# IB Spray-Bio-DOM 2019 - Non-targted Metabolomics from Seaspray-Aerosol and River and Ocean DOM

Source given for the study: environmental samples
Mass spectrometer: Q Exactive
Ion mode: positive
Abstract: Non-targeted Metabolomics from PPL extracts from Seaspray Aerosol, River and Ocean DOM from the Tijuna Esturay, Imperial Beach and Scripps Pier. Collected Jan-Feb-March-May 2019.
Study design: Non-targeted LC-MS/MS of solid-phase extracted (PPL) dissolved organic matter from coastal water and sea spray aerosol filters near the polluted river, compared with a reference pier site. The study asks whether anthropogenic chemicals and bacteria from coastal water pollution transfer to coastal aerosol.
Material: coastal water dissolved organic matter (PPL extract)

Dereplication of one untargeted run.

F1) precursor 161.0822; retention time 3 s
78.0341:25 79.0293:93[C4H3N2+ loss of C4H6N2] 80.0497:29 92.0494:84[C6H6N+ loss of C2H3N3] 93.0448:574[C5H5N2+ loss of C3H4N2] 94.0399:30 94.0525:27 95.0604:166[C5H7N2+ loss of C3H2N2] 96.0444:229 105.0449:34 105.0699:84 107.0605:67[C6H7N2+ loss of C2H2N2] 108.0558:68[C5H6N3+ loss of C3H3N] 110.0600:26 111.0554:88 119.0605:206[C7H7N2+ loss of CH2N2] 119.0855:20 120.0557:966[C6H6N3+ loss of C2H3N] 121.0636:251[C6H7N3+•] 133.0645:26 133.1014:73 134.0714:172[C7H8N3+ loss of HCN] 136.0507:42 144.0556:35 146.0597:20 146.0727:42 161.0823:999[C8H9N4+ (precursor)]
What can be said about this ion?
Ion formula C8H9N4+; adduct and structure open.

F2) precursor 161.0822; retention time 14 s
78.0341:19 79.0293:112[C4H3N2+ loss of C4H6N2] 80.0497:41[C5H6N+ loss of C3H3N3] 81.0450:21 92.0495:82[C6H6N+ loss of C2H3N3] 93.0448:578[C5H5N2+ loss of C3H4N2] 94.0401:43[C4H4N3+ loss of C4H5N] 94.0526:31 95.0604:178[C5H7N2+ loss of C3H2N2] 96.0444:245 105.0448:35 105.0701:45 107.0603:58[C6H7N2+ loss of C2H2N2] 108.0557:57[C5H6N3+ loss of C3H3N] 110.0599:32 111.0554:95 119.0604:189[C7H7N2+ loss of CH2N2] 120.0557:957[C6H6N3+ loss of C2H3N] 121.0636:268[C6H7N3+•] 133.0644:27 133.1012:43 134.0713:177[C7H8N3+ loss of HCN] 136.0506:42 137.0583:24 144.0562:37 161.0824:999[C8H9N4+ (precursor)]
Annotation?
Ion formula C8H9N4+; adduct and structure open.

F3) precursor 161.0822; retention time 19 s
79.0293:111[C4H3N2+ loss of C4H6N2] 80.0496:30 92.0494:87[C6H6N+ loss of C2H3N3] 93.0448:564[C5H5N2+ loss of C3H4N2] 94.0399:31 94.0526:25 95.0604:170[C5H7N2+ loss of C3H2N2] 96.0444:228 105.0449:29 105.0699:40 107.0605:59[C6H7N2+ loss of C2H2N2] 108.0557:74[C5H6N3+ loss of C3H3N] 110.0601:39 111.0553:107 119.0605:211[C7H7N2+ loss of CH2N2] 120.0557:952[C6H6N3+ loss of C2H3N] 121.0635:259[C6H7N3+•] 133.1012:32 134.0712:186[C7H8N3+ loss of HCN] 136.0509:39 144.0554:28 146.0587:20 161.0823:999[C8H9N4+ (precursor)]
What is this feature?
Ion formula C8H9N4+; adduct and structure open.

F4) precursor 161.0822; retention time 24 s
78.0341:22 79.0293:113[C4H3N2+ loss of C4H6N2] 80.0498:33 81.0449:25 92.0495:92[C6H6N+ loss of C2H3N3] 93.0448:573[C5H5N2+ loss of C3H4N2] 94.0400:40[C4H4N3+ loss of C4H5N] 94.0527:35 95.0605:191[C5H7N2+ loss of C3H2N2] 96.0445:250 105.0447:35 105.0700:40 107.0605:63[C6H7N2+ loss of C2H2N2] 108.0556:59[C5H6N3+ loss of C3H3N] 110.0600:24 111.0554:103 119.0605:220[C7H7N2+ loss of CH2N2] 120.0557:984[C6H6N3+ loss of C2H3N] 121.0396:21 121.0635:272[C6H7N3+•] 133.0646:24 133.1011:27 134.0712:177[C7H8N3+ loss of HCN] 136.0505:51 144.0558:23 161.0824:999[C8H9N4+ (precursor)]
Which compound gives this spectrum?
Ion formula C8H9N4+; adduct and structure open.

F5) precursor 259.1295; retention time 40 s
80.9480:8 82.9450:7 137.0710:6 151.0866:13[C8H11N2O+] 153.0656:5 163.0866:10[C9H11N2O+ loss of C2H8O4] 170.0811:15[C8H12NO3+ loss of C3H7NO2] 183.0762:6 184.0842:136[C8H12N2O3+•] 185.0920:32[C8H13N2O3+ loss of C3H6O2] 196.0842:5 199.1074:11[C9H15N2O3+ loss of C2H4O2] 208.0843:10 211.1077:13[C10H15N2O3+ loss of CH4O2] 212.0790:35[C9H12N2O4+•] 213.0870:78[C9H13N2O4+ loss of C2H6O] 214.0946:8 223.1078:47[C11H15N2O3+ loss of 2 H2O] 226.0944:5 241.1181:12[C11H17N2O4+ loss of H2O] 244.1055:250[C10H16N2O5+•] 259.1288:999[C11H19N2O5+ (precursor)]
Identity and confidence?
Ion C11H19N2O5+, likely [M+H]+ of C11H18N2O5; structure open.
Structure candidates for C11H18N2O5 [M+H]+, most likely first: 0.29 aplysiapalythine C, CN=C1CC(O)(CO)CC(NCC(=O)O)=C1OC; 0.06 COC1=C(NC=C(O)CO)CC(O)(CO)CC1=N (in silico); 0.65 other

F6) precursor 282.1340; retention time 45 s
80.0496:14[C5H6N+] 88.0759:40[C4H10NO+] 94.0652:15[C6H8N+] 105.0699:16[C8H9+] 107.0856:20[C8H11+] 111.0805:14[C7H11O+] 124.0756:13[C7H10NO+] 131.0857:17[C10H11+] 132.0807:14[C9H10N+] 132.1019:29[C6H14NO2+] 138.1277:12[C9H16N+] 142.9390:12 149.0962:69[C10H13O+] 151.0756:73[C9H11O2+] 152.0708:12[C8H10NO2+] 160.0759:25[C10H10NO+] 161.0963:12[C11H13O+] 164.0708:17[C9H10NO2+] 176.1073:15[C11H14NO+] 178.0864:115[C10H12NO2+] 180.1381:17[C11H18NO+] 190.1230:17[C12H16NO+ loss of C2H4O4] 191.1068:53[C12H15O2+ loss of C2H5NO3] 194.1174:77[C11H16NO2+ loss of C3H4O3] 194.9244:11 214.1076:35[C10H16NO4+ loss of C4H4O] 218.1184:18[C13H16NO2+ loss of CH2O2 + H2O] 222.1124:40[C12H16NO3+ loss of C2H4O2] 222.1492:16 224.0918:129[C11H14NO4+ loss of C3H6O] 236.1283:232[C13H18NO3+ loss of CH2O2] 238.1434:12[C13H20NO3+ loss of CO2] 240.1234:45[C12H18NO4+ loss of C2H2O] 264.1237:40[C14H18NO4+ loss of H2O] 264.1615:26 282.1340:999[C14H20NO5+ (precursor)]
Identity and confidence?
Ion C14H20NO5+, likely [M+H]+ of C14H19NO5; structure open. Class: Carboxylic acids and derivatives.
Structure candidates for C14H19NO5 [M+H]+, most likely first: 0.22 CC(=O)C=CC=C(C)C1CNC(C(=O)O)C1CC(=O)O (in silico); 0.78 other

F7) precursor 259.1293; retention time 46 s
137.0709:6 149.0710:5 151.0867:13[C8H11N2O+] 153.0658:6 163.0867:11[C9H11N2O+ loss of C2H8O4] 170.0813:13[C8H12NO3+ loss of C3H7NO2] 181.0979:5 183.0767:6 184.0843:129[C8H12N2O3+•] 185.0920:29[C8H13N2O3+ loss of C3H6O2] 199.1076:11[C9H15N2O3+ loss of C2H4O2] 208.0846:9 211.1078:11[C10H15N2O3+ loss of CH4O2] 212.0792:31[C9H12N2O4+•] 213.0871:73[C9H13N2O4+ loss of C2H6O] 214.0944:7 223.1078:45[C11H15N2O3+ loss of 2 H2O] 241.1185:10[C11H17N2O4+ loss of H2O] 244.1056:228[C10H16N2O5+•] 259.1291:999[C11H19N2O5+ (precursor)]
Annotation?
Ion C11H19N2O5+, likely [M+H]+ of C11H18N2O5; structure open.
Structure candidates for C11H18N2O5 [M+H]+, most likely first: 0.29 aplysiapalythine C, CN=C1CC(O)(CO)CC(NCC(=O)O)=C1OC; 0.06 COC1=C(NC=C(O)CO)CC(O)(CO)CC1=N (in silico); 0.65 other

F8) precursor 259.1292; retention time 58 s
137.0710:6 149.0708:6 151.0866:11[C8H11N2O+] 153.0662:6 163.0868:10[C9H11N2O+ loss of C2H8O4] 170.0812:13[C8H12NO3+ loss of C3H7NO2] 181.0973:6 183.0763:5 184.0843:125[C8H12N2O3+•] 185.0921:29[C8H13N2O3+ loss of C3H6O2] 199.1074:11[C9H15N2O3+ loss of C2H4O2] 208.0845:10 211.1077:11[C10H15N2O3+ loss of CH4O2] 212.0793:32[C9H12N2O4+•] 213.0871:70[C9H13N2O4+ loss of C2H6O] 214.0945:7 223.1080:44[C11H15N2O3+ loss of 2 H2O] 241.1186:13[C11H17N2O4+ loss of H2O] 244.1056:229[C10H16N2O5+•] 259.1290:999[C11H19N2O5+ (precursor)]
Which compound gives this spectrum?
Ion C11H19N2O5+, likely [M+H]+ of C11H18N2O5; structure open.
Structure candidates for C11H18N2O5 [M+H]+, most likely first: 0.29 aplysiapalythine C, CN=C1CC(O)(CO)CC(NCC(=O)O)=C1OC; 0.06 COC1=C(NC=C(O)CO)CC(O)(CO)CC1=N (in silico); 0.65 other

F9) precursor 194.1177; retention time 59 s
85.0286:93[C4H5O2+] 86.0966:31[C5H12N+] 97.0285:21[C5H5O2+ loss of C6H11N] 99.0441:68[C5H7O2+ loss of C6H9N] 107.0492:29[C7H7O+ loss of C4H9NO] 113.0598:8 127.0390:70 129.0548:12 130.0163:8 135.0441:377[C8H7O2+ loss of C3H9N] 141.0547:9 145.0496:22 148.0510:13 148.0755:15 159.0654:27 166.0496:8 166.0863:12 170.9734:11 175.1191:17 176.0690:16 176.1064:20[C11H14NO+ loss of H2O] 194.1177:999[C11H16NO2+ (precursor)]
Identity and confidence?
Ion formula C11H16NO2+; adduct and structure open.

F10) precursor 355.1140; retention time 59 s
85.0285:20 95.0493:23 97.0284:21 98.0604:25 99.0441:22 110.0602:31 122.0713:21 175.0866:33 220.0975:31 229.0990:68 230.0820:22 247.1082:98[C13H15N2O3+] 248.0923:21 257.0920:54[C14H13N2O3+ loss of CH6O5] 263.1045:44 273.0877:54[C14H13N2O4+ loss of CH6O4] 275.1028:143[C14H15N2O4+ loss of CH4O4] 276.0873:21 277.0827:35[C13H13N2O5+ loss of C2H6O3] 291.0983:201[C14H15N2O5+ loss of CH2O2 + H2O] 292.0825:42[C14H14NO6+ loss of CH5NO2] 293.1138:90[C14H17N2O5+ loss of CH2O3] 295.0919:26 309.1084:106[C14H17N2O6+ loss of CH2O2] 309.1433:19 310.0930:21 311.1270:23 319.0934:234[C15H15N2O6+ loss of 2 H2O] 319.1284:30 320.0768:35 337.0646:28 337.1034:864[C15H17N2O7+ loss of H2O] 337.1392:56 338.0867:47[C15H16NO8+ loss of NH3] 338.1371:21 355.1138:999[C15H19N2O8+ (precursor)]
Which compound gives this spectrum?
Ion C15H19N2O8+, likely [M+H]+ of C15H18N2O8; structure open.
Structure candidates for C15H18N2O8 [M+H]+, most likely first: 0.08 O=C(O)CCCC(NC=CC1=CC(C(=O)O)=NC(C(=O)O)C1)C(=O)O (in silico); 0.04 Nc1c(CC(=O)O)c(N)c(CC(=O)O)c(CC(=O)O)c1CCC(=O)O; 0.03 Nc1c(CCC(=O)O)c(CC(=O)O)c(N)c(CC(=O)O)c1CC(=O)O; 0.85 other

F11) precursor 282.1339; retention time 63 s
86.0965:21[C5H12N+] 88.0758:49[C4H10NO+] 105.0701:19[C8H9+] 114.0915:36[C6H12NO+] 132.0810:17[C9H10N+] 132.1020:109[C6H14NO2+] 136.0618:25 136.0758:21[C8H10NO+] 149.0963:42[C10H13O+] 150.0915:17[C9H12NO+] 151.0754:32[C9H11O2+] 152.0709:24[C8H10NO2+] 164.0706:19[C9H10NO2+] 176.0710:18[C10H10NO2+] 176.1069:16[C11H14NO+] 176.1284:105 178.0862:69[C10H12NO2+] 191.1066:25[C12H15O2+ loss of C2H5NO3] 192.1018:24[C11H14NO2+ loss of C3H6O3] 194.1174:57[C11H16NO2+ loss of C3H4O3] 218.0809:25[C12H12NO3+ loss of C2H8O2] 218.1166:27 220.1541:20 222.1104:25 224.0917:47[C11H14NO4+ loss of C3H6O] 236.0921:17[C12H14NO4+ loss of C2H6O] 236.1280:143[C13H18NO3+ loss of CH2O2] 237.0875:19 237.1246:17 240.1228:26[C12H18NO4+ loss of C2H2O] 246.0767:17 264.0836:68 264.1245:41 264.1598:32 265.0830:17 282.1345:999[C14H20NO5+ (precursor)]
Which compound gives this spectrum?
Ion C14H20NO5+, likely [M+H]+ of C14H19NO5; structure open.
Structure candidates for C14H19NO5 [M+H]+, most likely first: 0.22 CC(=O)CC(C)NC(Cc1ccc(O)c(O)c1)C(=O)O; 0.78 other

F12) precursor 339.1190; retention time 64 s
85.0287:41[C4H5O2+] 87.0442:35[C4H7O2+] 95.0493:36[C6H7O+] 97.0286:32[C5H5O2+] 110.0601:35[C6H8NO+] 113.0599:32[C6H9O2+] 127.0392:73[C6H7O3+] 133.0651:36[C9H9O+] 159.0804:32[C11H11O+] 162.0917:49[C10H12NO+] 173.0965:38[C12H13O+] 188.1067:32[C12H14NO+] 204.1029:44[C12H14NO2+] 214.0859:32[C13H12NO2+] 232.0978:46[C13H14NO3+] 247.1070:49[C13H15N2O3+ loss of C2H4O4] 248.0917:33[C13H14NO4+ loss of C2H5NO3] 259.1073:48[C14H15N2O3+ loss of CH4O4] 260.0937:38 275.1020:129[C14H15N2O4+ loss of CH2O2 + H2O] 275.1361:35 276.0871:57[C14H14NO5+ loss of CH5NO2] 277.0830:33[C13H13N2O5+ loss of C2H6O2] 277.1181:100[C14H17N2O4+ loss of CH2O3] 279.0981:51[C13H15N2O5+ loss of C2H4O2] 293.0775:35[C13H13N2O6+ loss of C2H6O] 293.1129:148[C14H17N2O5+ loss of CH2O2] 294.0986:45 295.1301:58[C14H19N2O5+ loss of CO2] 303.0975:140[C15H15N2O5+ loss of 2 H2O] 303.1342:68 321.0714:101 321.1086:442[C15H17N2O6+ loss of H2O] 321.1465:92 322.0927:91[C15H16NO7+ loss of NH3] 339.1195:999[C15H19N2O7+ (precursor)]
What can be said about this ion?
Ion C15H19N2O7+, likely [M+H]+ of C15H18N2O7; structure open.

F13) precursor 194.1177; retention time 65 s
85.0286:31[C4H5O2+] 86.0965:14[C5H12N+] 97.0285:14[C5H5O2+ loss of C6H11N] 99.0443:15[C5H7O2+ loss of C6H9N] 107.0492:28[C7H7O+ loss of C4H9NO] 121.0888:7 127.0391:95 130.0166:9 135.0441:333[C8H7O2+ loss of C3H9N] 141.9704:9 145.0494:24 148.0394:20 148.0507:7 148.0759:21[C9H10NO+ loss of C2H6O] 148.1120:10 149.1075:8 150.0550:14[C8H8NO2+ loss of C3H8] 150.0913:12 151.0755:7 152.0708:8 159.0656:11 165.0912:8 166.0499:10 166.0857:15[C9H12NO2+ loss of C2H4] 170.9735:13 175.1191:10 176.0704:29 176.1067:38[C11H14NO+ loss of H2O] 179.0943:7 194.1177:999[C11H16NO2+ (precursor)]
Which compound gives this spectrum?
Ion formula C11H16NO2+; adduct and structure open.

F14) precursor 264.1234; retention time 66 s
83.0493:7 84.0446:8 85.0285:7 95.0495:7 98.0601:10[C5H8NO+] 110.0602:9 111.0442:13[C6H7O2+] 113.0599:7 126.0552:9 128.0707:8 129.0551:7 134.0814:9 140.0707:10[C7H10NO2+] 144.0657:240[C6H10NO3+] 146.0968:7 155.0707:7 190.0714:30 190.1230:8 196.0974:19[C10H14NO3+ loss of C4H4O] 200.1074:10[C13H14NO+ loss of CH2O2 + H2O] 202.1233:15[C13H16NO+ loss of CH2O3] 204.1013:14[C12H14NO2+ loss of C2H4O2] 205.0973:8 214.1076:11[C10H16NO4+ loss of C4H2] 218.0810:13[C12H12NO3+ loss of C2H6O] 218.1175:25[C13H16NO2+ loss of CH2O2] 219.1130:7 220.1304:13 228.1020:8 232.1174:17 236.0922:7 246.0726:13 246.1121:45[C14H16NO3+ loss of H2O] 246.1518:19 247.1100:13 264.1238:999[C14H18NO4+ (precursor)]
Which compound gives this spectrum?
Ion formula C14H18NO4+; adduct and structure open.

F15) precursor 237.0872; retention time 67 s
101.0236:32 119.0341:36 121.1013:20 146.0602:999[C9H8NO+ loss of C2H5NO3] 149.0963:24 159.0655:75[C7H11O4+ loss of C4H2N2] 165.1020:22 172.9427:51 175.0869:26 177.0892:24 190.9535:58 191.0829:46 191.1211:22 192.0652:27 193.0968:27 195.9583:25 201.0665:48[C11H9N2O2+ loss of 2 H2O] 209.0926:24 213.9699:31 219.0779:156 219.1139:140 220.0610:23 220.0965:23 237.0876:430[C11H13N2O4+ (precursor)]
Which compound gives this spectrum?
Ion formula C11H13N2O4+; adduct and structure open.
Structure candidates for C11H12N2O4 [M+H]+, most likely first: 0.34 3-(3-hydroxy-2-oxo-2,3-dihydro-1H-indol-3-yl)-alanine, NC(CC1(O)C(=O)Nc2ccccc21)C(=O)O; 0.06 O=C(O)C(Cc1c[nH]c2ccc(O)cc12)NO; 0.04 Formylkynurenine, NC(CC(=O)c1ccccc1NC=O)C(=O)O; 0.56 other

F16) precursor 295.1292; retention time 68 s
81.0338:14[C5H5O+] 84.0811:25[C5H10N+] 85.0286:23[C4H5O2+] 102.0914:18[C5H12NO+] 105.0701:20[C8H9+] 110.0598:15[C6H8NO+] 119.0857:15[C9H11+] 126.0552:32[C6H8NO2+] 133.0651:16[C9H9O+] 146.0808:14[C6H12NO3+] 147.0802:15[C10H11O+] 151.0754:14[C9H11O2+] 175.0752:17[C11H11O2+] 190.0862:15[C11H12NO2+] 205.0978:18[C11H13N2O2+ loss of C3H6O3] 206.0821:17[C11H12NO3+ loss of C3H7NO2] 218.1029:15[C9H16NO5+ loss of C5H3N] 222.1207:17 231.1150:40 232.0968:22[C13H14NO3+ loss of CH5NO2] 233.0935:29 233.1287:27[C13H17N2O2+ loss of CH2O3] 234.1138:15 235.1098:29 249.0895:30 249.1251:54 251.1023:18[C12H15N2O4+ loss of C2H4O] 251.1395:27[C13H19N2O3+ loss of CO2] 259.0720:23 259.1078:44[C14H15N2O3+ loss of 2 H2O] 260.0917:15[C14H14NO4+ loss of H2O + NH3] 277.0822:114 277.1186:199[C14H17N2O4+ loss of H2O] 277.1516:22 278.1039:31 295.1304:999[C14H19N2O5+ (precursor)]
Identity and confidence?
Ion formula C14H19N2O5+; adduct and structure open.

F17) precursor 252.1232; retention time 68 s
83.0493:23[C5H7O+] 108.0807:11[C7H10N+] 111.0442:76[C6H7O2+] 124.0759:168[C7H10NO+] 136.0623:14 136.0756:9[C8H10NO+] 148.0757:8[C9H10NO+] 150.0919:7[C9H12NO+] 162.0553:8[C9H8NO2+ loss of C4H10O2] 162.0915:10[C10H12NO+ loss of C3H6O3] 164.0708:7[C9H10NO2+ loss of C4H8O2] 178.0865:8[C10H12NO2+ loss of C3H6O2] 180.1022:9[C10H14NO2+ loss of C3H4O2] 188.1070:17[C12H14NO+ loss of CH2O2 + H2O] 190.0859:15[C11H12NO2+ loss of C2H6O2] 192.1019:21[C11H14NO2+ loss of C2H4O2] 192.1386:22 193.0980:16 194.1179:7[C11H16NO2+ loss of C2H2O2] 202.0499:6 206.0795:14 206.1172:29[C12H16NO2+ loss of CH2O2] 207.1116:10 208.0608:10[C10H10NO4+ loss of C3H8] 208.0972:6 208.1339:7[C12H18NO2+ loss of CO2] 208.1700:8 216.1021:14[C13H14NO2+ loss of 2 H2O] 220.0978:10[C12H14NO3+ loss of CH4O] 224.0924:6 234.0392:6 234.0764:32 234.1127:126[C13H16NO3+ loss of H2O] 234.1472:19 235.1087:8 252.1235:999[C13H18NO4+ (precursor)]
What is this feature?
Ion formula C13H18NO4+; adduct and structure open.

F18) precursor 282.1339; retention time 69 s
88.0758:120[C4H10NO+] 105.0700:20[C8H9+] 114.0912:33[C6H12NO+] 124.0758:24[C7H10NO+] 132.1020:184[C6H14NO2+] 136.0618:77 149.0964:44[C10H13O+] 151.0757:40[C9H11O2+] 152.0709:25[C8H10NO2+] 154.0501:22[C7H8NO3+] 160.0757:20[C10H10NO+] 176.1293:36 178.0863:77[C10H12NO2+] 180.1392:22[C11H18NO+] 190.0869:19[C11H12NO2+ loss of C3H8O3] 191.1070:23[C12H15O2+ loss of C2H5NO3] 192.1019:21[C11H14NO2+ loss of C3H6O3] 194.1177:54[C11H16NO2+ loss of C3H4O3] 214.1073:33[C10H16NO4+ loss of C4H4O] 218.0821:30[C12H12NO3+ loss of C2H8O2] 218.1181:27[C13H16NO2+ loss of CH2O2 + H2O] 220.0981:21 220.1545:34 222.1132:24[C12H16NO3+ loss of C2H4O2] 224.0923:70[C11H14NO4+ loss of C3H6O] 236.0901:35 236.1287:154[C13H18NO3+ loss of CH2O2] 237.0864:23 237.1241:22 240.1236:30[C12H18NO4+ loss of C2H2O] 246.0765:28 246.1131:23[C14H16NO3+ loss of 2 H2O] 264.0876:66 264.1240:55[C14H18NO4+ loss of H2O] 264.1611:28 282.1347:999[C14H20NO5+ (precursor)]
Which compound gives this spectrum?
Ion C14H20NO5+, likely [M+H]+ of C14H19NO5; structure open.
Structure candidates for C14H19NO5 [M+H]+, most likely first: 0.22 CC(=O)CC(C)NC(Cc1ccc(O)c(O)c1)C(=O)O; 0.78 other
